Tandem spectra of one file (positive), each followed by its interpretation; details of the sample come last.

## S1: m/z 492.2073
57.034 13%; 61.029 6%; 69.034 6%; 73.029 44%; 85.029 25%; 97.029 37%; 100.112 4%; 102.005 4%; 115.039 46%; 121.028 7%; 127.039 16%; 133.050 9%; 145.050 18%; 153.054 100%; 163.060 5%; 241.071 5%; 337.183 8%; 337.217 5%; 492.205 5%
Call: Ion C21H34NO12+, likely [M+NH4]+ of C21H30O12; structure open. Confidence 1.00. It comes off at 241 s.

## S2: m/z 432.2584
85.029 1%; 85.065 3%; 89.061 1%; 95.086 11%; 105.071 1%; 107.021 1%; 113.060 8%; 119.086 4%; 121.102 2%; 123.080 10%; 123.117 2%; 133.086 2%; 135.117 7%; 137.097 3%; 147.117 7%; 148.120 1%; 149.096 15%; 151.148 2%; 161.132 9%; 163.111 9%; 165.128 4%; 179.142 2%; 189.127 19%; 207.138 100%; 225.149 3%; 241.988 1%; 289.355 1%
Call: Ion C21H38NO8+, likely [M+NH4]+ of C21H34O8; structure open. Confidence 0.95. It comes off at 236 s.

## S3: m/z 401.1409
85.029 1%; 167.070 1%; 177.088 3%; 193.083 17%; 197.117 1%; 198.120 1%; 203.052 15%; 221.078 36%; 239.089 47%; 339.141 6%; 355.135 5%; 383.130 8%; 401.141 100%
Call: Ion C16H26NaO10+, likely [M+Na]+ of C16H26O10; structure open. Confidence 0.96. It comes off at 233 s.

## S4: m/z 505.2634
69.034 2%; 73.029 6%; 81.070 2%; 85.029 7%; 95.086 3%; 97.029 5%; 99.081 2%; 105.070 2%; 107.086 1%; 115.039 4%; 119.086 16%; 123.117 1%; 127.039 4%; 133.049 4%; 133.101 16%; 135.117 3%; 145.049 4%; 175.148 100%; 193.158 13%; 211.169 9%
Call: Ion formula C24H41O11+; adduct and structure open. Confidence 0.98. It comes off at 256 s.

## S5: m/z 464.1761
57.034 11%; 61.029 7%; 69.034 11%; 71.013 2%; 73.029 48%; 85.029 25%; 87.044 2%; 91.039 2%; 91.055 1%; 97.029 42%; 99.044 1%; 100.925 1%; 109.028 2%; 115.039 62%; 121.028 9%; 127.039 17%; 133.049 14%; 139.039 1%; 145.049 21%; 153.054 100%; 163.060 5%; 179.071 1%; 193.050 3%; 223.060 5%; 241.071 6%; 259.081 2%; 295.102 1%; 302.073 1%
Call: [M+NH4]+ of Gaultherin (C19H26O12); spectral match. COC(=O)c1ccccc1OC1OC(COC2OCC(O)C(O)C2O)C(O)C(O)C1O Stereochemistry is not determined. Compound class: Organooxygen compounds. It comes off at 240 s.

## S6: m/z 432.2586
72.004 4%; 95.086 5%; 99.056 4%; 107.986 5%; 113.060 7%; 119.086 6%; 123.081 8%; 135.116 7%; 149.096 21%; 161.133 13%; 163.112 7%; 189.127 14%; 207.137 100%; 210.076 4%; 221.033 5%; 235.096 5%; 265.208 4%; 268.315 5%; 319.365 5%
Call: Ion C21H38NO8+, likely [M+NH4]+ of C21H34O8; structure open. Confidence 0.92. It comes off at 237 s.

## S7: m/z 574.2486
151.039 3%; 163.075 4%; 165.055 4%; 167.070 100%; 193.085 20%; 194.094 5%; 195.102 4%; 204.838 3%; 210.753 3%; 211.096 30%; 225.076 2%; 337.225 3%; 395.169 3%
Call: Ion C26H40NO13+, likely [M+NH4]+ of C26H36O13; structure open. Confidence 0.96. It comes off at 244 s.

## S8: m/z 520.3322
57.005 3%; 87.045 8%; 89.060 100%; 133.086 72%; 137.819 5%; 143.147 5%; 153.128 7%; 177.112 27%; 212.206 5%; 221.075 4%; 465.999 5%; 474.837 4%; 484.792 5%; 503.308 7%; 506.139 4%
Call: C22H46O12, seen as [M+NH4]+; assigned to undecaethylene glycol, OCCOCCOCCOCCOCCOCCOCCOCCOCCOCCOCCO. Class: Organooxygen compounds. Confidence 0.94. It comes off at 248 s.
Ranked candidates for C22H46O12 [M+NH4]+: 94% undecaethylene glycol, OCCOCCOCCOCCOCCOCCOCCOCCOCCOCCOCCO | 6% something else

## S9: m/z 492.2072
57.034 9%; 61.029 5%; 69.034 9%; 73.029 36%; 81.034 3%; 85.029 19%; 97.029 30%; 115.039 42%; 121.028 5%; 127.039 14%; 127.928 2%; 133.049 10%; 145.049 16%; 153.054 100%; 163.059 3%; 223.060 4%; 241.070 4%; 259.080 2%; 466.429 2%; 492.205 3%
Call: Ion C21H34NO12+, likely [M+NH4]+ of C21H30O12; structure open. Confidence 1.00. It comes off at 242 s.

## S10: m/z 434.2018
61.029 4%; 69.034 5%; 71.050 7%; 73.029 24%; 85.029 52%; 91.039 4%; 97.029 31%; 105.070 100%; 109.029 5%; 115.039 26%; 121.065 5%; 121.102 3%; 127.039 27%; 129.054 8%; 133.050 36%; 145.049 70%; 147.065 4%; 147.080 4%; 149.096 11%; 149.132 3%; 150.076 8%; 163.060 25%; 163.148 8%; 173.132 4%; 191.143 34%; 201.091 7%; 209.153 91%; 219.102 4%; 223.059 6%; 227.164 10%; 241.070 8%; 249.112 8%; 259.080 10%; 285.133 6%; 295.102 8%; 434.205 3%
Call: Tentative: Phenylethyl primeveroside (C19H28O10, [M+NH4]+), OC1COC(OCC2OC(OCCc3ccccc3)C(O)C(O)C2O)C(O)C1O, or a close isomer. The spectrum does not separate it from Glucopyranoside, 2-phenylethyl 2-O-beta-D-xylopyranosyl- (OCC1OC(OCCc2ccccc2)C(OC2OCC(O)C(O)C2O)C(O)C1O). Class: Organooxygen compounds. It comes off at 247 s.

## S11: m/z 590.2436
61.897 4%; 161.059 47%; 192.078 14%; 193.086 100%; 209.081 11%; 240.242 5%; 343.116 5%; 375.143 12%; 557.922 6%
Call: Ion C26H40NO14+, likely [M+NH4]+ of C26H36O14; structure open. Confidence 0.92. It comes off at 238 s.
Ranked candidates for C26H36O14 [M+NH4]+: 9% COc1cc(C(OC2OC(CO)C(O)C(O)C2O)C(CO)Oc2c(OC)cc(CO)cc2OC)cc(OC)c1O (in silico) | 6% COc1cc(C(O)C(CO)Oc2c(OC)cc(COC3OC(CO)C(O)C(O)C3O)cc2OC)cc(OC)c1O (in silico) | 85% something else

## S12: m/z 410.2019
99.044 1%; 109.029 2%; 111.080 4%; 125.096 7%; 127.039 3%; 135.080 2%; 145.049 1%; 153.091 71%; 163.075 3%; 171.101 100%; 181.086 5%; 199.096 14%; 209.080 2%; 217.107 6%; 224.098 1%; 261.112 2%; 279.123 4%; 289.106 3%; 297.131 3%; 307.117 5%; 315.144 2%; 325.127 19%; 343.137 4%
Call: Ion C17H32NO10+, likely [M+NH4]+ of C17H28O10; structure open. Confidence 0.99. It comes off at 252 s.

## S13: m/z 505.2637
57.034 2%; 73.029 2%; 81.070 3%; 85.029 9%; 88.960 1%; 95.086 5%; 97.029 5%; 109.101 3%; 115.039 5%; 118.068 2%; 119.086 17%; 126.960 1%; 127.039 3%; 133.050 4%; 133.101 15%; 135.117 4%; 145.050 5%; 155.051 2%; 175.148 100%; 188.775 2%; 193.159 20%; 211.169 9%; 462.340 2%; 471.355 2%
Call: Ion formula C24H41O11+; adduct and structure open. Confidence 0.98. It comes off at 253 s.

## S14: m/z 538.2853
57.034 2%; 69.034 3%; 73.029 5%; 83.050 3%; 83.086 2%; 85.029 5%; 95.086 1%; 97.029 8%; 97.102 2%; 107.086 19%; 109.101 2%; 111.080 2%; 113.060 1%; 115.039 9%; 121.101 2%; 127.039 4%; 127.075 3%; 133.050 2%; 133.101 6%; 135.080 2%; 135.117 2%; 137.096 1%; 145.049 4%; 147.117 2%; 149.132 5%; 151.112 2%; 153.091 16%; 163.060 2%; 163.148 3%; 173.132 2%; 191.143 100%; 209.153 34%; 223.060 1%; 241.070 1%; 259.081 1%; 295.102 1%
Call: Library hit: CC(C=CC1(O)C(C)CC(=O)CC1(C)C)OC1OC(COC2OCC(O)C(O)C2O)C(O)C(O)C1O; C24H40O12; [M+NH4]+. Stereochemistry is not determined. Class: Lipids and lipid-like molecules / Fatty Acyls. It comes off at 242 s.

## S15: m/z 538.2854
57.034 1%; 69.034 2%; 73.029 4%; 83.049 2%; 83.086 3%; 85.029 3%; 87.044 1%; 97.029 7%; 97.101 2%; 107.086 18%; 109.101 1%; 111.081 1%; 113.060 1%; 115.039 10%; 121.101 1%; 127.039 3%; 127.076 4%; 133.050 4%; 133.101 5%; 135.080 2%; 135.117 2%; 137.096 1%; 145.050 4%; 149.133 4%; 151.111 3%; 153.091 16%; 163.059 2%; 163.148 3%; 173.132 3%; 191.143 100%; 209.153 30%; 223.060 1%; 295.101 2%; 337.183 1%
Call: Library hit: CC(C=CC1(O)C(C)CC(=O)CC1(C)C)OC1OC(COC2OCC(O)C(O)C2O)C(O)C(O)C1O; C24H40O12; [M+NH4]+. No standard was run, so an isomer is possible. Class: Lipids and lipid-like molecules > Fatty Acyls. It comes off at 241 s.

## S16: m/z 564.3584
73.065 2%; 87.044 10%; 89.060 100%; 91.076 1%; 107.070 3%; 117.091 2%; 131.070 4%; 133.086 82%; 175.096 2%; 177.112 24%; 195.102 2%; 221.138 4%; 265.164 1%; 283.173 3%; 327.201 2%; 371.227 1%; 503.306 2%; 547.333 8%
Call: dodecaethylene glycol, C24H50O13, [M+NH4]+, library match (level 2). SMILES OCCOCCOCCOCCOCCOCCOCCOCCOCCOCCOCCOCCO. Belongs to Organic oxygen compounds > Organooxygen compounds. It comes off at 252 s.

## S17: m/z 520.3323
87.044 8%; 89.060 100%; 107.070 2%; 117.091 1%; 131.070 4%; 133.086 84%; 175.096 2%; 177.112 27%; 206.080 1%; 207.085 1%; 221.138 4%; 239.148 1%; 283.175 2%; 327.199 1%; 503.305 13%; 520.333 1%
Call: undecaethylene glycol, C22H46O12, [M+NH4]+, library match (level 2). SMILES OCCOCCOCCOCCOCCOCCOCCOCCOCCOCCOCCO. Belongs to Organooxygen compounds. It comes off at 247 s.

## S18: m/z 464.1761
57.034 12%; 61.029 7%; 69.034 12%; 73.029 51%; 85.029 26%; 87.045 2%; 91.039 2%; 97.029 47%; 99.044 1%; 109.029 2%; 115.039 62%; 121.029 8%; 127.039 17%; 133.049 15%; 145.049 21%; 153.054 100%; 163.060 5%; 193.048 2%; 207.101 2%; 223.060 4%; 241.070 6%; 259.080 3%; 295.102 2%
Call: Neutral formula C19H26O12 ([M+NH4]+); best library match Gaultherin, SMILES COC(=O)c1ccccc1OC1OC(COC2OCC(O)C(O)C2O)C(O)C(O)C1O. Regioisomers cannot be ruled out by MS2. Class: Organic oxygen compounds > Organooxygen compounds. It comes off at 243 s.

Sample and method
Organism or sample type: Cunonia capensis
Acquired on: Orbitrap Fusion
Study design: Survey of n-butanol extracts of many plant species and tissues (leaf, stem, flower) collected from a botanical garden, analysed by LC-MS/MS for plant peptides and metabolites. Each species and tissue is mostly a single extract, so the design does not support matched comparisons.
Material: stem
Setting: botanical garden, adult live plants
Data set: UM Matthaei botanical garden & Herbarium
Keywords: Plant peptides
